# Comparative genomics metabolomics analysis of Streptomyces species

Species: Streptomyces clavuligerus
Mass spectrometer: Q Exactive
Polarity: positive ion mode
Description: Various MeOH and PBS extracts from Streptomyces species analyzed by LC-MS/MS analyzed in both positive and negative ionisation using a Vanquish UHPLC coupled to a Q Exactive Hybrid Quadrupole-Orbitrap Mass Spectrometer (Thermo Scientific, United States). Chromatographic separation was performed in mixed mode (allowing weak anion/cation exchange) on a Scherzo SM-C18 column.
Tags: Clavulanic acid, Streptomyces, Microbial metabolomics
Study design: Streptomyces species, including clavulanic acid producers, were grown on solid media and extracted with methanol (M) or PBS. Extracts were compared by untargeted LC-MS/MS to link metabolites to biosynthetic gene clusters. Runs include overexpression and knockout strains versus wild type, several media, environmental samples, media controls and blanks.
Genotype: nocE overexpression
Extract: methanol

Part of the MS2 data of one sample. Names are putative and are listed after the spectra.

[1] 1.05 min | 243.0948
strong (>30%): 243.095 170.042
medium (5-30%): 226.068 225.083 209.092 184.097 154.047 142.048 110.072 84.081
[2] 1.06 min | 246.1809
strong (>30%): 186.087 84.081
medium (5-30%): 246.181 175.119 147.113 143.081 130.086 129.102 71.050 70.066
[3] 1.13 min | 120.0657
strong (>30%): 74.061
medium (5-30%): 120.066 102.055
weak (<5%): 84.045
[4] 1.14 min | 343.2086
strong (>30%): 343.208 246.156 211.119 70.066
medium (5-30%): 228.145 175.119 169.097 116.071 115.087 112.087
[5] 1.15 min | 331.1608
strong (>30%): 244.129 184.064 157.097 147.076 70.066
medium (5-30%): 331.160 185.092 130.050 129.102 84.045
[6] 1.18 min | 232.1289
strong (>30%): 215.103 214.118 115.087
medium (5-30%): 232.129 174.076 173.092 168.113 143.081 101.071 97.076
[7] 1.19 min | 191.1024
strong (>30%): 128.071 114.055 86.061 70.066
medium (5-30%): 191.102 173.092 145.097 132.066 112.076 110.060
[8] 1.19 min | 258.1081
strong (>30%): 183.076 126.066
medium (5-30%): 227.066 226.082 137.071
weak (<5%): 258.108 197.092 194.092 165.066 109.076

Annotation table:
1 (243.0948): C8H16N2NaO5+; most likely C8H16N2O5 as [M+Na]+. No structure assigned. Likely class: Carboxylic acids and derivatives. This ion alone may not settle the call.
Peak assignments: 243.095 C8H16N2NaO5+ (precursor) | 226.068 C8H13NNaO5+ loss of NH3 | 170.042 C5H9NNaO4+ loss of C3H7NO | 154.047 C5H9NNaO3+ loss of C3H7NO2 | 142.048 C4H9NNaO3+ | 84.081 C5H10N+
2 (246.1809): C11H24N3O3+; most likely C11H23N3O3 as [M+H]+. No structure assigned. Likely class: Carboxylic acids and derivatives.
Peak assignments: 246.181 C11H24N3O3+ (precursor) | 147.113 C6H15N2O2+ loss of C5H9NO | 143.081 C6H11N2O2+ | 130.086 C6H12NO2+ | 129.102 C6H13N2O+ | 84.081 C5H10N+ | 71.050 C4H7O+ | 70.066 C4H8N+
Candidates for C11H23N3O3 [M+H]+, with the chance of each: Lysylvaline, CC(C)C(NC(=O)C(N)CCCCN)C(=O)O, p=0.19 | other, p=0.81
3 (120.0657): C4H10NO3+; most likely C4H9NO3 as [M+H]+. No structure assigned. Likely class: Carboxylic acids and derivatives.
Peak assignments: 120.066 C4H10NO3+ (precursor) | 102.055 C4H8NO2+ loss of H2O | 84.045 C4H6NO+ loss of 2 H2O | 74.061 C3H8NO+ loss of CH2O2
Candidates for C4H9NO3 [M+H]+, with the chance of each: threonine, CC(O)C(N)C(=O)O, p=0.43 | other, p=0.57
4 (343.2086): C14H27N6O4+; most likely C14H26N6O4 as [M+H]+. No structure assigned. Likely class: Polypeptides.
Peak assignments: 343.208 C14H27N6O4+ (precursor) | 246.156 C9H20N5O3+ loss of C5H7NO | 228.145 C9H18N5O2+ | 211.119 C9H15N4O2+ | 175.119 C6H15N4O2+ | 169.097 C8H13N2O2+ | 116.071 C5H10NO2+ | 115.087 C5H11N2O+ | 112.087 C5H10N3+ | 70.066 C4H8N+
Candidates for C14H26N6O4 [M+H]+, with the chance of each: Ala-Arg-Pro, CC(N)C(=O)NC(CCCN=C(N)N)C(=O)N1CCCC1C(=O)O, p=0.44 | other, p=0.56
5 (331.1608): C13H23N4O6+; most likely C13H22N4O6 as [M+H]+. No structure assigned. Likely class: Polypeptides.
Peak assignments: 331.160 C13H23N4O6+ (precursor) | 244.129 C10H18N3O4+ loss of C3H5NO2 | 185.092 C8H13N2O3+ | 184.064 C11H8N2O+• | 157.097 C7H13N2O2+ | 147.076 C5H11N2O3+ | 130.050 C5H8NO3+ | 129.102 C6H13N2O+ | 84.045 C4H6NO+ | 70.066 C4H8N+
Candidates for C13H22N4O6 [M+H]+, with the chance of each: Ser-Pro-Gln, NC(=O)CCC(NC(=O)C1CCCN1C(=O)C(N)CO)C(=O)O, p=0.49 | other, p=0.51
6 (232.1289): C9H18N3O4+; most likely C9H17N3O4 as [M+H]+. No structure assigned. Likely class: Carboxylic acids and derivatives.
Peak assignments: 232.129 C9H18N3O4+ (precursor) | 215.103 C9H15N2O4+ loss of NH3 | 214.118 C9H16N3O3+ loss of H2O | 174.076 C7H12NO4+ loss of C2H6N2 | 173.092 C7H13N2O3+ loss of C2H5NO | 168.113 C8H14N3O+ loss of CH2O2 + H2O | 143.081 C6H11N2O2+ loss of C3H7NO2 | 115.087 C5H11N2O+ | 101.071 C4H9N2O+ | 97.076 C5H9N2+
7 (191.1024): The ion is C7H15N2O4+. Likely class: Carboxylic acids and derivatives.
Peak assignments: 191.102 C7H15N2O4+ (precursor) | 173.092 C7H13N2O3+ loss of H2O | 145.097 C6H13N2O2+ loss of CH2O2 | 132.066 C5H10NO3+ loss of C2H5NO | 128.071 C6H10NO2+ loss of CH5NO2 | 114.055 C5H8NO2+ loss of C2H7NO2 | 112.076 C6H10NO+ loss of CH5NO3 | 110.060 C6H8NO+ loss of CH7NO3 | 86.061 C4H8NO+ | 70.066 C4H8N+
8 (258.1081): Ion C10H16N3O5+; neutral C10H15N3O5, RDBE 5; structure open.
Peak assignments: 258.108 C10H16N3O5+ (precursor) | 227.066 C9H11N2O5+ loss of CH5N | 226.082 C9H12N3O4+ loss of CH4O | 194.092 C9H12N3O2+ loss of CH2O2 + H2O | 183.076 C8H11N2O3+ loss of C2H5NO2 | 137.071 C7H9N2O+ | 126.066 C5H8N3O+ | 109.076 C6H9N2+
